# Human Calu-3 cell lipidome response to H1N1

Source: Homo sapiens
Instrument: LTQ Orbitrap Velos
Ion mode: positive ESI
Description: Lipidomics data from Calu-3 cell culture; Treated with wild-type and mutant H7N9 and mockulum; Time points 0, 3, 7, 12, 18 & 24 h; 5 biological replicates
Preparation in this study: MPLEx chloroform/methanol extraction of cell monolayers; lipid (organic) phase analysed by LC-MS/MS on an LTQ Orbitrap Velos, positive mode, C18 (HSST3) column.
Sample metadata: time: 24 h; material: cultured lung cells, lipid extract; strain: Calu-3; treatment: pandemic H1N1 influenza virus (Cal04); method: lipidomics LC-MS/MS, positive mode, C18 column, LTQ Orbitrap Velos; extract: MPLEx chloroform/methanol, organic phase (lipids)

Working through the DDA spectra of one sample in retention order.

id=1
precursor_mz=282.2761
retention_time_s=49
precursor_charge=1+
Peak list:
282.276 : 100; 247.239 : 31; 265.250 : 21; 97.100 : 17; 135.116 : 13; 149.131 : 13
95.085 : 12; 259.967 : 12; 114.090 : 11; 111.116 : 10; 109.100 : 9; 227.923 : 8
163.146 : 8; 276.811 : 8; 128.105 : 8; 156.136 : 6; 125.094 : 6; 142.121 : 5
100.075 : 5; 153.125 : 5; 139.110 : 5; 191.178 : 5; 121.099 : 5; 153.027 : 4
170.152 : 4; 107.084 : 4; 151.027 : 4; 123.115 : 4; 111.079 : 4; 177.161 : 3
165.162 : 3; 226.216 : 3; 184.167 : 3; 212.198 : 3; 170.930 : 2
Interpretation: C18H36NO+; most likely C18H35NO as [M+H]+. No structure assigned. Confidence 0.94.
Peak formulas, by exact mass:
  95.085 C7H11+ (loss of C11H25NO)
  97.100 C7H13+ (loss of C11H23NO)
  100.075 C5H10NO+ (loss of C13H26)
  107.084 C8H11+ (loss of C10H25NO)
  109.100 C8H13+ (loss of C10H23NO)
  111.079 C7H11O+ (loss of C11H25N)
  111.116 C8H15+ (loss of C10H21NO)
  114.090 C6H12NO+ (loss of C12H24)
  121.099 C9H13+ (loss of C9H23NO)
  123.115 C9H15+ (loss of C9H21NO)
  125.094 C8H13O+ (loss of C10H23N)
  128.105 C7H14NO+ (loss of C11H22)
  135.116 C10H15+ (loss of C8H21NO)
  139.110 C9H15O+ (loss of C9H21N)
  142.121 C8H16NO+ (loss of C10H20)
  149.131 C11H17+ (loss of C7H19NO)
  153.125 C10H17O+ (loss of C8H19N)
  156.136 C9H18NO+ (loss of C9H18)
  165.162 C12H21+ (loss of C6H15NO)
  170.152 C10H20NO+ (loss of C8H16)
  184.167 C11H22NO+ (loss of C7H14)
  212.198 C13H26NO+ (loss of C5H10)
  247.239 C18H31+ (loss of H2O + NH3)
  265.250 C18H33O+ (loss of NH3)
  282.276 precursor

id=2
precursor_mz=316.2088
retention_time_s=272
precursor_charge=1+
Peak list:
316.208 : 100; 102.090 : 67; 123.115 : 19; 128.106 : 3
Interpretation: C16H30NO5+; most likely C16H29NO5 as [M+H]+. No structure assigned. Class: Fatty Acyls. Confidence 0.90.
Possible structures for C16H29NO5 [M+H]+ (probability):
  COC(=O)CCC(=O)OCCN1C(C)(C)CC(O)CC1(C)C 0.11
  CC1(C)CC(OC(=O)CCCC(=O)O)CC(C)(C)N1CCO (in silico) 0.03
  COC(=O)CCC(=O)OC1CC(C)(C)N(CCO)C(C)(C)C1 (in silico) 0.03
  something else 0.83
Peak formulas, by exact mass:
  102.090 C5H12NO+
  123.115 C9H15+ (loss of C7H15NO5)
  128.106 C7H14NO+ (loss of C9H16O4)
  316.208 precursor

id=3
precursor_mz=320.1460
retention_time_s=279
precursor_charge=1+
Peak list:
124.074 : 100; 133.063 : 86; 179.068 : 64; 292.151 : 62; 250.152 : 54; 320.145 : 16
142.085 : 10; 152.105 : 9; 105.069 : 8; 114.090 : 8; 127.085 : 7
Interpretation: The ion is C17H22NO5+. Confidence 0.98.
Peak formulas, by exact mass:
  105.069 C8H9+
  114.090 C6H12NO+
  124.074 C7H10NO+ (loss of C10H12O4)
  133.063 C9H9O+ (loss of C8H13NO4)
  142.085 C7H12NO2+ (loss of C10H10O3)
  152.105 C9H14NO+ (loss of C8H8O4)
  179.068 C10H11O3+ (loss of C7H11NO2)
  292.151 C16H22NO4+ (loss of CO)
  320.145 precursor

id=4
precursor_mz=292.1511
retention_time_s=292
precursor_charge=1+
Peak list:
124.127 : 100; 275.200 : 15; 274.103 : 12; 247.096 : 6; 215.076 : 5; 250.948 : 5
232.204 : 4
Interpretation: Unknown.

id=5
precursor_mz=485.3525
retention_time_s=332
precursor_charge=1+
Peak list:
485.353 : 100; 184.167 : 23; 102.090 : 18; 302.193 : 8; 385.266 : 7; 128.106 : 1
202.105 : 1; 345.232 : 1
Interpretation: C26H49N2O6+; most likely C26H48N2O6 as [M+H]+. No structure assigned. Confidence 0.99.
Possible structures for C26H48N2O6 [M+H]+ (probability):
  CC1(C)CC(OC(=O)CCC(=O)OC2CC(C)(C)N(CCO)C(C)(C)C2)CC(C)(C)N1CCO 0.49
  CCON1C(C)(C)CC(OC(=O)CCC(=O)OC2CC(C)(C)N(OCC)C(C)(C)C2)CC1(C)C 0.05
  something else 0.46
Peak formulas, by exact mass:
  102.090 C5H12NO+
  128.106 C7H14NO+
  184.167 C11H22NO+
  202.105 C9H16NO4+
  302.193 C15H28NO5+ (loss of C11H21NO)
  385.266 C20H37N2O5+ (loss of C6H12O)
  485.353 precursor

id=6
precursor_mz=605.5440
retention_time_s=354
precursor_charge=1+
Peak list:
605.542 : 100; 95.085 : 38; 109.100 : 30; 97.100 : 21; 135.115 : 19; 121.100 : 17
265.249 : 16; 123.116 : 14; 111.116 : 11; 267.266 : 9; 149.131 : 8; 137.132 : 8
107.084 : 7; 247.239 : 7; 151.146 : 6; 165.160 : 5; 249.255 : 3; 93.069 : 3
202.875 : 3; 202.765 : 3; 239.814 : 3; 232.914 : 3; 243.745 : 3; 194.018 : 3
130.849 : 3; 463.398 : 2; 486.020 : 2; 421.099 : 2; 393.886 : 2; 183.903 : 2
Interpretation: C39H73O4+; most likely C39H74O5 as [M+H-H2O]+. No structure assigned. Confidence 0.93.
Peak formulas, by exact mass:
  93.069 C7H9+
  95.085 C7H11+
  97.100 C7H13+
  107.084 C8H11+
  109.100 C8H13+
  111.116 C8H15+
  121.100 C9H13+
  123.116 C9H15+
  135.115 C10H15+
  137.132 C10H17+
  149.131 C11H17+
  151.146 C11H19+
  247.239 C18H31+
  249.255 C18H33+
  265.249 C18H33O+
  267.266 C18H35O+
  605.542 precursor

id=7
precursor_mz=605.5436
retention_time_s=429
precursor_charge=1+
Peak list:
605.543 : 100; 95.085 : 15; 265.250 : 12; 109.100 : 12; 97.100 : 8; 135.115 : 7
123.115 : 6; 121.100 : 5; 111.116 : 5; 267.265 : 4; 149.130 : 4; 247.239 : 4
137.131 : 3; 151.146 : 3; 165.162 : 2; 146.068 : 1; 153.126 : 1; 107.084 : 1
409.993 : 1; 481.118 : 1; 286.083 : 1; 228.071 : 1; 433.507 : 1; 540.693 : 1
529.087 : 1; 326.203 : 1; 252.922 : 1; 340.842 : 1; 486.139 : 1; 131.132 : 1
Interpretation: C39H73O4+; most likely C39H74O5 as [M+H-H2O]+. No structure assigned. Confidence 0.92.
Peak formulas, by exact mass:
  95.085 C7H11+
  97.100 C7H13+
  107.084 C8H11+
  109.100 C8H13+
  111.116 C8H15+
  121.100 C9H13+
  123.115 C9H15+
  135.115 C10H15+
  137.131 C10H17+
  149.130 C11H17+
  151.146 C11H19+
  153.126 C10H17O+
  165.162 C12H21+
  247.239 C18H31+
  265.250 C18H33O+
  267.265 C18H35O+
  605.543 precursor

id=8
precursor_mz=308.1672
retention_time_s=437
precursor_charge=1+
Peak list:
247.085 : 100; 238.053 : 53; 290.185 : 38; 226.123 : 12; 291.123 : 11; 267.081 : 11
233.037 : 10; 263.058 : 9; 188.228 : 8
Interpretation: No confident match or formula.

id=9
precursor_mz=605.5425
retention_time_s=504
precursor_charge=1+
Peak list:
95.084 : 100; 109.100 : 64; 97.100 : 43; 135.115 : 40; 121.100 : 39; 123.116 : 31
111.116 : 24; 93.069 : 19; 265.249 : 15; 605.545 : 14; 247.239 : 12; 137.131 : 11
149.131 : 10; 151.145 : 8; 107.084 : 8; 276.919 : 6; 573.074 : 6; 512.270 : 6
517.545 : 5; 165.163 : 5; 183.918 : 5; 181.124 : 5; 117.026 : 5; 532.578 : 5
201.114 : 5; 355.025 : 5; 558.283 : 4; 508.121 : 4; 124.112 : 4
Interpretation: C39H73O4+; most likely C39H74O5 as [M+H-H2O]+. No structure assigned. Class: Glycerolipids. Confidence 0.92.
Peak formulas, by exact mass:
  93.069 C7H9+
  95.084 C7H11+
  97.100 C7H13+
  107.084 C8H11+
  109.100 C8H13+
  111.116 C8H15+
  121.100 C9H13+
  123.116 C9H15+
  135.115 C10H15+
  137.131 C10H17+
  149.131 C11H17+
  165.163 C12H21+
  247.239 C18H31+
  265.249 C18H33O+
  605.545 precursor

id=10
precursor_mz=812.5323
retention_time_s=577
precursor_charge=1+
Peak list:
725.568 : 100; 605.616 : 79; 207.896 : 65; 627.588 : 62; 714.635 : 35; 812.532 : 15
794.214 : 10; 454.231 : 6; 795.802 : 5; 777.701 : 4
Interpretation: Unassigned.

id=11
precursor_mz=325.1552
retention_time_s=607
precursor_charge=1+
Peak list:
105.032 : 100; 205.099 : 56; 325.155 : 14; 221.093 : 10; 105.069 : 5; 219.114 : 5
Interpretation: The ion is C24H21O+. Confidence 0.95.
Peak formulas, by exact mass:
  105.032 C7H5O+
  105.069 C8H9+
  205.099 C16H13+ (loss of C8H8O)
  219.114 C17H15+ (loss of C7H6O)
  221.093 C16H13O+ (loss of C8H8)
  325.155 precursor

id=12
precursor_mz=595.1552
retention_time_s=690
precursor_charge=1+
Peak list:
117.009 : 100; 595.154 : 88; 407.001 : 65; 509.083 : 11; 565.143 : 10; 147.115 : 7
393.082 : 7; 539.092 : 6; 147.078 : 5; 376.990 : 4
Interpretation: C23H30ClF2N4O10+ fits the precursor and fragments; [M+H]+ of C23H29ClF2N4O10. Structure not assigned.
Peak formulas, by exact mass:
  147.078 C10H11O+
  147.115 C11H15+
  376.990 C8H8ClF2N4O9+
  407.001 C9H10ClF2N4O10+ (loss of C14H20)
  509.083 C18H20ClF2N4O9+ (loss of C5H10O)
  539.092 C19H22ClF2N4O10+ (loss of C4H8)
  565.143 C22H28ClF2N4O9+ (loss of CH2O)
  595.154 precursor

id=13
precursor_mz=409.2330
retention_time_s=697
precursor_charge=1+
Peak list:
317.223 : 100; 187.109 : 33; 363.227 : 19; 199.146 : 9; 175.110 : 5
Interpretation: The ion is C26H33O4+. Confidence 0.98.
Peak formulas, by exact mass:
  175.110 C12H15O+
  187.109 C13H15O+
  199.146 C15H19+
  317.223 C24H29+ (loss of C2H4O4)
  363.227 C25H31O2+ (loss of CH2O2)

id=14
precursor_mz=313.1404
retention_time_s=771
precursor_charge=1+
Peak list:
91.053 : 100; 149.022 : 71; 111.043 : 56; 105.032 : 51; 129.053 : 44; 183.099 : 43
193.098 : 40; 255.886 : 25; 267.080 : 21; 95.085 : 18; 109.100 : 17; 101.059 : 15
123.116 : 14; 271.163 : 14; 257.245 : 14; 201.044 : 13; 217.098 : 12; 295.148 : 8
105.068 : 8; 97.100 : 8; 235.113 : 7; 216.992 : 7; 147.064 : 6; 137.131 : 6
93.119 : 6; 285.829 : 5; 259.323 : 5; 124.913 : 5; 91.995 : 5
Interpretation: C19H21O4+; most likely C19H20O4 as [M+H]+. No structure assigned. Confidence 0.90.
Peak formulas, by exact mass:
  91.053 C7H7+
  95.085 C7H11+
  97.100 C7H13+
  101.059 C5H9O2+
  105.032 C7H5O+
  105.068 C8H9+
  109.100 C8H13+
  111.043 C6H7O2+
  123.116 C9H15+ (loss of C10H6O4)
  129.053 C6H9O3+ (loss of C13H12O)
  147.064 C6H11O4+ (loss of C13H10)
  149.022 C8H5O3+ (loss of C11H16O)
  183.099 C10H15O3+ (loss of C9H6O)
  193.098 C15H13+ (loss of C4H8O4)

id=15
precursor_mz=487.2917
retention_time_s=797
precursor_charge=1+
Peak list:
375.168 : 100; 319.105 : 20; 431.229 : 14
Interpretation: C29H44O4P+; most likely C29H43O4P as [M+H]+. No structure assigned. Confidence 0.94.
Possible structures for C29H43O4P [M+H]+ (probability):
  CC(C)(C)c1cc2c(c(C(C)(C)C)c1)OP(=O)(O)Oc1c(cc(C(C)(C)C)cc1C(C)(C)C)C2 0.48
  CC(C)(C)c1ccc2c(C(C)(C)C)c1Cc1c(C(C)(C)C)ccc(c1C(C)(C)C)OP(=O)(O)O2 0.04
  COP1(=O)Oc2c(cc(C(C)(C)C)cc2C(C)(C)C)-c2cc(C(C)(C)C)cc(C(C)(C)C)c2O1 0.04
  CC(C)(C)c1cc2c(c(C(C)(C)C)c1)Cc1c(cc(C(C)(C)C)cc1C(C)(C)C)OP(=O)(O)O2 0.04
  something else 0.40
Peak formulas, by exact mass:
  319.105 C17H20O4P+ (loss of C12H24)
  375.168 C21H28O4P+ (loss of C8H16)
  431.229 C25H36O4P+ (loss of C4H8)

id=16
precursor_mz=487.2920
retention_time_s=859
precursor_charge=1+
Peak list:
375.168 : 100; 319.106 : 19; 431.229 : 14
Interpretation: C29H44O4P+; most likely C29H43O4P as [M+H]+. No structure assigned. Confidence 0.94.
Possible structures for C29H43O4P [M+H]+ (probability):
  CC(C)(C)c1cc2c(c(C(C)(C)C)c1)OP(=O)(O)Oc1c(cc(C(C)(C)C)cc1C(C)(C)C)C2 0.48
  CC(C)(C)c1ccc2c(C(C)(C)C)c1Cc1c(C(C)(C)C)ccc(c1C(C)(C)C)OP(=O)(O)O2 0.04
  COP1(=O)Oc2c(cc(C(C)(C)C)cc2C(C)(C)C)-c2cc(C(C)(C)C)cc(C(C)(C)C)c2O1 0.04
  CC(C)(C)c1cc2c(c(C(C)(C)C)c1)Cc1c(cc(C(C)(C)C)cc1C(C)(C)C)OP(=O)(O)O2 0.04
  something else 0.40
Peak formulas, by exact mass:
  319.106 C17H20O4P+ (loss of C12H24)
  375.168 C21H28O4P+ (loss of C8H16)
  431.229 C25H36O4P+ (loss of C4H8)

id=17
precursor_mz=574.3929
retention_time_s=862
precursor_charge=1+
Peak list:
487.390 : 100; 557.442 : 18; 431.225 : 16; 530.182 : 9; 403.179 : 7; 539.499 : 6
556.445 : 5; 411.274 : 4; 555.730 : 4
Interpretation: Not annotated.

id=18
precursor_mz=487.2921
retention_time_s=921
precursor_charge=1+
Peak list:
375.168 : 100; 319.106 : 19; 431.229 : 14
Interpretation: C29H44O4P+; most likely C29H43O4P as [M+H]+. No structure assigned. Confidence 0.94.
Possible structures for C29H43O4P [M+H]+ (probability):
  CC(C)(C)c1cc2c(c(C(C)(C)C)c1)OP(=O)(O)Oc1c(cc(C(C)(C)C)cc1C(C)(C)C)C2 0.48
  CC(C)(C)c1ccc2c(C(C)(C)C)c1Cc1c(C(C)(C)C)ccc(c1C(C)(C)C)OP(=O)(O)O2 0.04
  COP1(=O)Oc2c(cc(C(C)(C)C)cc2C(C)(C)C)-c2cc(C(C)(C)C)cc(C(C)(C)C)c2O1 0.04
  CC(C)(C)c1cc2c(c(C(C)(C)C)c1)Cc1c(cc(C(C)(C)C)cc1C(C)(C)C)OP(=O)(O)O2 0.04
  something else 0.40
Peak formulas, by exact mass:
  319.106 C17H20O4P+ (loss of C12H24)
  375.168 C21H28O4P+ (loss of C8H16)
  431.229 C25H36O4P+ (loss of C4H8)
